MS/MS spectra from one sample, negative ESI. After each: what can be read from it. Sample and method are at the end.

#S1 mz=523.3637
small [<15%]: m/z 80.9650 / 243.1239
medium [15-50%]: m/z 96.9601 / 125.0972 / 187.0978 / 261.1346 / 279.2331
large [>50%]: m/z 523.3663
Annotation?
The ion is C30H51O7-. Likely class: Glycerolipids.
Annotated peaks: 523.3663 C30H51O7- (precursor); 279.2331 C18H31O2-; 261.1346 C12H21O6-; 243.1239 C12H19O5-; 187.0978 C9H15O4-; 125.0972 C8H13O-

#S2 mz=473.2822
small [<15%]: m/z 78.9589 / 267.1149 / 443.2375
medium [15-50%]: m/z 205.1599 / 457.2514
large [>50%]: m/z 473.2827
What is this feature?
Ion C28H42O4P-, likely [M-H]- of C28H43O4P; structure open.
Structure candidates for C28H43O4P [M-H]-, most likely first: bis(2,4-ditert-butylphenyl) hydrogen phosphate, CC(C)(C)c1ccc(OP(=O)(O)Oc2ccc(C(C)(C)C)cc2C(C)(C)C)c(C(C)(C)C)c1 (0.44); bis(3,5-ditert-butyl-4-hydroxyphenyl)phosphinic acid, CC(C)(C)c1cc(P(=O)(O)c2cc(C(C)(C)C)c(O)c(C(C)(C)C)c2)cc(C(C)(C)C)c1O (0.11); bis(3,5-ditert-butylphenyl) hydrogen phosphate, CC(C)(C)c1cc(OP(=O)(O)Oc2cc(C(C)(C)C)cc(C(C)(C)C)c2)cc(C(C)(C)C)c1 (0.04); something else (0.41)
Annotated peaks: 473.2827 C28H42O4P- (precursor); 457.2514 C27H38O4P- (CH4 lost); 267.1149 C14H20O3P-; 205.1599 C14H21O-; 78.9589 O3P-

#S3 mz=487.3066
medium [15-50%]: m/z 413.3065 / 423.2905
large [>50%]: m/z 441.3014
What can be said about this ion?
The ion is C29H43O6-.
Annotated peaks: 441.3014 C28H41O4- (CH2O2 lost); 423.2905 C28H39O3- (CH2O2 + H2O lost); 413.3065 C27H41O3- (C2H2O3 lost)
